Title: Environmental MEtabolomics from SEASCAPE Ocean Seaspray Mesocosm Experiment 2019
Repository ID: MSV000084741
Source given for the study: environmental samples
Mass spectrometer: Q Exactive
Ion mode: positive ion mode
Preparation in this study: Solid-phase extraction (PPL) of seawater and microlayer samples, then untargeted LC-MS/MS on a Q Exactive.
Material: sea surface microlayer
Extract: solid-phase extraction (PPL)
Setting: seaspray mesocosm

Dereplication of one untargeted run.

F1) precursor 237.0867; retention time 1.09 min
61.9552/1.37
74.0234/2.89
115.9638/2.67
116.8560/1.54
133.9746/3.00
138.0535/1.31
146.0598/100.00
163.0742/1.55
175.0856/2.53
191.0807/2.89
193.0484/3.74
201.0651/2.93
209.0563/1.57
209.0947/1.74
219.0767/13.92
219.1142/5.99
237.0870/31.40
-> Assigned ions: 219.0767 C11H11N2O3+, 146.0598 C9H8NO+. Ion formula C11H13N2O4+; adduct and structure open.
Candidates for C11H12N2O4 [M+H]+, with the chance of each: 3-(3-hydroxy-2-oxo-2,3-dihydro-1H-indol-3-yl)-alanine, NC(CC1(O)C(=O)Nc2ccccc21)C(=O)O 34%; O=C(O)C(Cc1c[nH]c2ccc(O)cc12)NO 6%; Formylkynurenine, NC(CC(=O)c1ccccc1NC=O)C(=O)O 4%; not listed 56%

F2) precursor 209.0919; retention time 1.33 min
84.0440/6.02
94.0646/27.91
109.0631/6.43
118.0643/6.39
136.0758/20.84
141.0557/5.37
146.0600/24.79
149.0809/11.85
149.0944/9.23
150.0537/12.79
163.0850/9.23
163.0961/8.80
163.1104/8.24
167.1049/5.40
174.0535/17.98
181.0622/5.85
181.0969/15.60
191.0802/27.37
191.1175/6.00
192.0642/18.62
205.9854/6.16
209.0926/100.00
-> Ion formula C10H13N2O3+; adduct and structure open.
Candidates for C10H12N2O3 [M+H]+, with the chance of each: Kynurenine, Nc1ccccc1C(=O)CC(N)C(=O)O 26%; not listed 74%

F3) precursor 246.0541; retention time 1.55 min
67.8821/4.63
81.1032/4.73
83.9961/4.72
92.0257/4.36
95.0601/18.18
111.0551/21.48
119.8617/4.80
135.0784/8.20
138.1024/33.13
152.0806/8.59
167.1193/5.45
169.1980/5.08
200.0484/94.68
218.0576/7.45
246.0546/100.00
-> Formula C8H11N3O4S ([M+H]+), rings plus double bonds: 5. No structure assigned.

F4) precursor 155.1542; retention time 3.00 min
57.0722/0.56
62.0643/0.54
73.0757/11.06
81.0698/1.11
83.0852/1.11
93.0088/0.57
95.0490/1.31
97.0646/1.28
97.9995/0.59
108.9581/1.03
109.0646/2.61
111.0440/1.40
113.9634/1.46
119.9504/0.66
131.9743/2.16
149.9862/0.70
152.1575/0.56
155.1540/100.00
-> Peaks explained: 83.0852 C6H11+, 81.0698 C6H9+, 73.0757 C3H9N2+. Ion formula C9H19N2+; adduct and structure open.

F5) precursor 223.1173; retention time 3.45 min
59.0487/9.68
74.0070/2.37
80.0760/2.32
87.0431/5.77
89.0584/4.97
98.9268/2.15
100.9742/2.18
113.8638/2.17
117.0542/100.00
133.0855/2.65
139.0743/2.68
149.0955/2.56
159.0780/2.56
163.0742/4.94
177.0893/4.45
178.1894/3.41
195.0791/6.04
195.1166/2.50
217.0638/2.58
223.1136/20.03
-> Peaks explained: 117.0542 C5H9O3+, 87.0431 C4H7O2+, 59.0487 C3H7O+. Ion C9H19O6+, likely [M+H]+ of C9H18O6; structure open. Likely class: Carboxylic acids and derivatives.
Candidates for C9H18O6 [M+H]+, with the chance of each: 2-[2-(2-hydroxyethoxy)ethoxy]ethyl 2-methoxyacetate, COCC(=O)OCCOCCOCCO 18%; methyl 2-[2-[2-(2-hydroxyethoxy)ethoxy]ethoxy]acetate, COC(=O)COCCOCCOCCO 11%; not listed 71%

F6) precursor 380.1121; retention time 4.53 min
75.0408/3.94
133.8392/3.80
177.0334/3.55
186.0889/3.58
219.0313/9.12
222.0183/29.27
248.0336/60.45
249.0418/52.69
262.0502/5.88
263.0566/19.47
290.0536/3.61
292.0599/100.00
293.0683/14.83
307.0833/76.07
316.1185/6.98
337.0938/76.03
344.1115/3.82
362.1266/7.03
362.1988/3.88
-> Level 4: C21H18NO6+.

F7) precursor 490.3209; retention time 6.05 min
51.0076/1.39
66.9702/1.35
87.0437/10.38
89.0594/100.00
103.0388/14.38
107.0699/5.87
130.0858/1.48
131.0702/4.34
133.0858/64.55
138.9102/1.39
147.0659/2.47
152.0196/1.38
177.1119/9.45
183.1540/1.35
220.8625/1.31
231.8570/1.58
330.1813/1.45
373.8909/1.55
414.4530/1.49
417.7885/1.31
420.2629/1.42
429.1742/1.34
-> Ion C21H48NO11+, likely [M+NH4]+ of C21H44O11; structure open.
Candidates for C21H44O11 [M+NH4]+, with the chance of each: COCCOCCOCCOCCOCCOCCOCCOCCOCCOCCO 30%; OCCOCCOCCOCCOCCCOCCOCCOCCOCCOCCO (in silico) 3%; CC(O)COCCOCCOCCOCCOCCOCCOCCOCCOCCO 3%; not listed 64%

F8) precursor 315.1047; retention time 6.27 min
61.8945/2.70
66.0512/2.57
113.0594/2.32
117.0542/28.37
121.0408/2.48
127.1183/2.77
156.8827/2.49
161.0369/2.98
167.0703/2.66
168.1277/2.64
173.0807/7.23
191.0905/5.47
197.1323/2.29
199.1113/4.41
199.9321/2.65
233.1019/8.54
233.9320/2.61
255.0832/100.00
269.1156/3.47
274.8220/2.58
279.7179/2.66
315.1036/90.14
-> Fragment formulas: 255.0832 C10H16NaO6+, 233.1019 C10H17O6+, 117.0542 C5H9O3+. Ion C12H20NaO8+, likely [M+Na]+ of C12H20O8; structure open. Likely class: Glycerolipids.
Candidates for C12H20O8 [M+Na]+, with the chance of each: [3-(2,3-diacetyloxypropoxy)-2-hydroxypropyl] acetate, CC(=O)OCC(O)COCC(COC(C)=O)OC(C)=O 33%; CC(=O)OCC(COCC(CO)OC(C)=O)OC(C)=O 16%; [2-(2,3-diacetyloxypropoxy)-3-hydroxypropyl] acetate, CC(=O)OCC(CO)OCC(COC(C)=O)OC(C)=O 9%; [3-acetyloxy-2-(2-acetyloxy-1-methoxyethoxy)propyl] acetate, COC(COC(C)=O)OC(COC(C)=O)COC(C)=O 3%; not listed 39%

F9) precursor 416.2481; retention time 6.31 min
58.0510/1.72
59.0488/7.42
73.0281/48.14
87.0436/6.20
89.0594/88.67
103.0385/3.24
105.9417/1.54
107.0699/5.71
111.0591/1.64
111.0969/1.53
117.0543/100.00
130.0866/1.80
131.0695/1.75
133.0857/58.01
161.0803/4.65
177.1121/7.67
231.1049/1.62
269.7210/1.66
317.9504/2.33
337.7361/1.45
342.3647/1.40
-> Peaks explained: 133.0857 C6H13O3+, 117.0543 C5H9O3+, 89.0594 C4H9O2+. Ion C17H38NO10+, likely [M+NH4]+ of C17H34O10; structure open.
Candidates for C17H34O10 [M+NH4]+, with the chance of each: COC(=O)COCCOCCOCCOCCOCCOCCOCCO 21%; O=COCCOCCOCCOCCOCCOCCOCCOCCO (in silico) 10%; O=C(O)CCOCCOCCOCCOCCOCCOCCOCCO 5%; not listed 64%

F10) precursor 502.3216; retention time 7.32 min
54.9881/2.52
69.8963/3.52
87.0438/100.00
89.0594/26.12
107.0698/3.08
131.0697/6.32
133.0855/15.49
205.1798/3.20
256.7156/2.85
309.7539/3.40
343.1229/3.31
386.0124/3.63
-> Fragments: 133.0855 C6H13O3+, 131.0697 C6H11O3+, 89.0594 C4H9O2+, 87.0438 C4H7O2+. Ion C22H48NO11+, likely [M+NH4]+ of C22H44O11; structure open.
Candidates, with the chance of each: CCOCCOCCOCCOCCOCCOCCOCCOCCOCCOC(C)=O as [M+NH4]+ 42%; NCCOCCOCCOCCOCCOCCOCCOCCOCCOCCOCCO as [M+H]+ 20%; CC(C)(C)OC(=O)COCCOCCOCCOCCOCCOCCOCCOCCO as [M+NH4]+ 4%; C=COCCOCCOCCOCCOCCOCCOCCOCCOCCOCCO as [M+NH4]+ 4%; not listed 30%

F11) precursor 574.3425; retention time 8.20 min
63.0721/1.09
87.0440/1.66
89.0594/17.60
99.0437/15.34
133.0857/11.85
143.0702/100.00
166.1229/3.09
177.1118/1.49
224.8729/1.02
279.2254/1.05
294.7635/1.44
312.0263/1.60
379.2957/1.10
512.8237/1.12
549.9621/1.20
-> Peaks explained: 143.0702 C7H11O3+, 133.0857 C6H13O3+, 99.0437 C5H7O2+, 89.0594 C4H9O2+. Ion C25H52NO13+, likely [M+NH4]+ of C25H48O13; structure open.
Candidates for C25H48O13 [M+NH4]+, with the chance of each: C=CC(=O)OCCOCCOCCOCCOCCOCCOCCOCCOCCOCCOCCO 20%; CC(=O)CCC(=O)OCCOCCOCCOCCOCCOCCOCCOCCOCCOCCO (in silico) 13%; not listed 67%

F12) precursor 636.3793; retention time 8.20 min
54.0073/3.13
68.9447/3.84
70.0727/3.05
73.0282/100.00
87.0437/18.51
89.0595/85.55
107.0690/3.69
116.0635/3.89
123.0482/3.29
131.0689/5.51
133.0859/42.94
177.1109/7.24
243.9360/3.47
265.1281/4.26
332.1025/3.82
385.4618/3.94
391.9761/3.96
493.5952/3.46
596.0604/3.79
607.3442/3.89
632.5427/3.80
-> Assigned ions: 89.0595 C4H9O2+, 73.0282 C3H5O2+. Ion C27H58NO15+, likely [M+NH4]+ of C27H54O15; structure open. Likely class: Carboxylic acids and derivatives.
Candidates for C27H54O15 [M+NH4]+, with the chance of each: O=C(O)CCOCCOCCOCCOCCOCCOCCOCCOCCOCCOCCOCCOCCO 16%; O=COCCOCCOCCOCCOCCOCCOCCOCCOCCOCCOCCOCCOCCO (in silico) 11%; COC(=O)COCCOCCOCCOCCOCCOCCOCCOCCOCCOCCOCCOCCO 7%; not listed 66%

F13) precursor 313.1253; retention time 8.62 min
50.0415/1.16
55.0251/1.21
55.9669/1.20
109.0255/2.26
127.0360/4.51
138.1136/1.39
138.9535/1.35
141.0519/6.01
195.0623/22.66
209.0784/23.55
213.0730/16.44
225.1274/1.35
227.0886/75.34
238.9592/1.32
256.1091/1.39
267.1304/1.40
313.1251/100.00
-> Ion C13H22NaO7+, likely [M+Na]+ of C13H22O7; structure open.
Candidates for C13H22O7 [M+Na]+, with the chance of each: COC(=O)CC(C)OC(=O)CC(C)OC(=O)CC(C)O 13%; not listed 87%

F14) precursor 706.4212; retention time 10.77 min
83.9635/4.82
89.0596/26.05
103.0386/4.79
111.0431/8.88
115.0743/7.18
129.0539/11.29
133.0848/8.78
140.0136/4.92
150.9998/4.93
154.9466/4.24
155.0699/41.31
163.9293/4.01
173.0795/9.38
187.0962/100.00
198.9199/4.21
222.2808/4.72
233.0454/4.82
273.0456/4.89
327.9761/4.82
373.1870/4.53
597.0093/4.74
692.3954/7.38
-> Main product ions: 187.0962 C9H15O4+, 173.0795 C8H13O4+, 155.0699 C8H11O3+, 129.0539 C6H9O3+, 111.0431 C6H7O2+, 89.0596 C4H9O2+. Ion C31H64NO16+, likely [M+NH4]+ of C31H60O16; structure open.
Candidates for C31H60O16 [M+NH4]+, with the chance of each: COC(=O)CCCCC(=O)OCCOCCOCCOCCOCCOCCOCCOCCOCCOCCOCCOCCO (in silico) 13%; COCCOCCOCCOCCOCCOCCOCCOCCOCCOCCOCCOCCOC(=O)CCCCC(=O)O 12%; not listed 75%

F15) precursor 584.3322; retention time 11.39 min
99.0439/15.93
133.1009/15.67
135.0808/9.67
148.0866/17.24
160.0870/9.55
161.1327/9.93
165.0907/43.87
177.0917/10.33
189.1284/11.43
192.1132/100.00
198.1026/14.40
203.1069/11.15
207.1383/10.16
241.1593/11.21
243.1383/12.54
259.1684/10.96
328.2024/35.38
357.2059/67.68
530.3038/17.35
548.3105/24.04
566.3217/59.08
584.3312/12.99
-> Main product ions: 566.3217 C32H44N3O6+, 357.2059 C22H29O4+, 192.1132 C10H14N3O+. Ion formula C32H46N3O7+; adduct and structure open.
Candidates for C32H45N3O7 [M+H]+, with the chance of each: CCNC(CCC1=CCNC(N)=C1)COc1cc(C2CC(O)CC(CCc3ccc(O)c(OC)c3)O2)cc(OC)c1O 10%; not listed 90%

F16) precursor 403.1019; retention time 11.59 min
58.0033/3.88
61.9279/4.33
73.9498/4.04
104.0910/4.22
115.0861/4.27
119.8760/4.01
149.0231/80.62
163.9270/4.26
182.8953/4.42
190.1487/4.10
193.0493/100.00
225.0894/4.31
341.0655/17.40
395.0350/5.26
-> Ion C20H19O9+, likely [M+H]+ of C20H18O9; structure open.
Candidates for C20H18O9 [M+H]+, with the chance of each: O=C(O)c1ccc(C(=O)OCCOC(=O)c2ccc(C(=O)OCCO)cc2)cc1 25%; O=C(O)c1ccccc1C(=O)OCCOCCOC(=O)c1ccccc1C(=O)O 5%; O=C(O)c1ccccc1C(=O)OCCOC(=O)c1ccccc1C(=O)OCCO (in silico) 3%; not listed 67%

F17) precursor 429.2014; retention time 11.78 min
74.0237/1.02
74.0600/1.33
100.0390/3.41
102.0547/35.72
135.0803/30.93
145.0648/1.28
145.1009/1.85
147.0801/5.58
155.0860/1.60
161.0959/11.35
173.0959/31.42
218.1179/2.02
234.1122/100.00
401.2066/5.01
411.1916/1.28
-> Ion C23H29N2O6+, likely [M+H]+ of C23H28N2O6; structure open.
Candidates for C23H28N2O6 [M+H]+, with the chance of each: CC(C)(c1ccc(OCC(O)CNC=O)cc1)c1ccc(OCC2CNC(=O)O2)cc1 (in silico) 15%; not listed 85%

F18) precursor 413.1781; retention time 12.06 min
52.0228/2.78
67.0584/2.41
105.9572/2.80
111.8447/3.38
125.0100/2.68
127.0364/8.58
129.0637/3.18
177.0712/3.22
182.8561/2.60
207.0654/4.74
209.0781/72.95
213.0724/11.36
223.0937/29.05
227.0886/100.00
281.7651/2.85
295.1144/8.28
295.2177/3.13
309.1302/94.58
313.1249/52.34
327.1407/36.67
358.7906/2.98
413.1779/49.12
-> Ion C18H30NaO9+, likely [M+Na]+ of C18H30O9; structure open.

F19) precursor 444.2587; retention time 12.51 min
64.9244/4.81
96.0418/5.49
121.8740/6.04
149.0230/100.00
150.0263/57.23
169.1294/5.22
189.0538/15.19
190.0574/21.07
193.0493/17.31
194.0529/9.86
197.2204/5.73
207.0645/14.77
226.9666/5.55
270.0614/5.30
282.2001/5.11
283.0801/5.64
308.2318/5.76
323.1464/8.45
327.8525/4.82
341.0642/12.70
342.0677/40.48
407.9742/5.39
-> Peaks explained: 193.0493 C10H9O4+, 149.0230 C8H5O3+. Ion C22H38NO8+, likely [M+NH4]+ of C22H34O8; structure open. Likely class: Benzene and substituted derivatives.

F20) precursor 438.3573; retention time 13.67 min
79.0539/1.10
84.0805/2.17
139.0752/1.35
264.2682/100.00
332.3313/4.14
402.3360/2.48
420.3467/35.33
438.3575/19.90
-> Ion formula C26H48NO4+; adduct and structure open.

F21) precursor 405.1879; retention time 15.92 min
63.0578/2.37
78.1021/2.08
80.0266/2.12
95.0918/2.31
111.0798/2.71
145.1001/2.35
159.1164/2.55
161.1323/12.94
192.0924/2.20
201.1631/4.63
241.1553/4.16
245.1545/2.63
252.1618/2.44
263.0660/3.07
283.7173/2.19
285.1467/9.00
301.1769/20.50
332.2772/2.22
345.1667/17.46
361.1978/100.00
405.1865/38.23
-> Ion C20H30NaO7+, likely [M+Na]+ of C20H30O7; structure open.

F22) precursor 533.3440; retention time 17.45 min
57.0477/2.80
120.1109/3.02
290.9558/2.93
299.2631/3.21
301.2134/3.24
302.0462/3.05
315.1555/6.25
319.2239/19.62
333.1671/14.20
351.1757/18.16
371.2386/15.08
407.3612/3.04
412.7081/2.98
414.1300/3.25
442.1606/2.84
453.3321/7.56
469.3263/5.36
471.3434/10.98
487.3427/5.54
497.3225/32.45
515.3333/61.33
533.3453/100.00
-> Ion C29H50NaO7+, likely [M+Na]+ of C29H50O7; structure open.
Candidates for C29H50O7 [M+Na]+, with the chance of each: CCC(C)CC(C=C(C)C(O)C(C)C=CC(O)C(C)C=CC(O)C(C)C=CC(O)C(C)C(=O)O)CO 8%; CC(C)=CC=CC(C)CC=CC(C)C1CCCC(O)C(O)C(O)CC(C)C(O)CC(O)CCC(=O)O1 5%; not listed 87%

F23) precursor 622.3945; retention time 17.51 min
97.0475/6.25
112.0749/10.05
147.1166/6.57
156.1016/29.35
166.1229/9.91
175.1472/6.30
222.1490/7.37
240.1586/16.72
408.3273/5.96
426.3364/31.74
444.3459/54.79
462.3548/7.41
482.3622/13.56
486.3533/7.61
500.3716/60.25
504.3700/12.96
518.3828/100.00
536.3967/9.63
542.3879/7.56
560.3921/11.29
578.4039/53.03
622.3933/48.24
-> Main product ions: 578.4039 C33H56NO7+, 518.3828 C31H52NO5+, 500.3716 C31H50NO4+, 444.3459 C28H46NO3+. Ion formula C34H56NO9+; adduct and structure open.

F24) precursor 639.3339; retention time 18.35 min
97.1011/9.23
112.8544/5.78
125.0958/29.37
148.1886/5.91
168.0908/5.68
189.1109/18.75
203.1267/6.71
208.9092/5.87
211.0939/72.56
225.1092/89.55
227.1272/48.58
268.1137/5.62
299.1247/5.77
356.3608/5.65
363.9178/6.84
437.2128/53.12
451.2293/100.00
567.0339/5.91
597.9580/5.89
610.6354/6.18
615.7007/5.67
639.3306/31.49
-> Fragments: 451.2293 C22H36NaO8+, 225.1092 C10H18NaO4+, 211.0939 C9H16NaO4+. Ion C31H52NaO12+, likely [M+Na]+ of C31H52O12; structure open.

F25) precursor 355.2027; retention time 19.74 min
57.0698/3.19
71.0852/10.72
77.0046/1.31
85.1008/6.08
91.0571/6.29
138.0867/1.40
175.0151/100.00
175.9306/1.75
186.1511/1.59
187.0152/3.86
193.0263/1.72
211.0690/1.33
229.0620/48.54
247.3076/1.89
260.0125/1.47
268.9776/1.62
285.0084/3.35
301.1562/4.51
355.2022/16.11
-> Ion C19H32O4P+, likely [M+H]+ of C19H31O4P; structure open. Likely class: Organic phosphoric acids and derivatives.
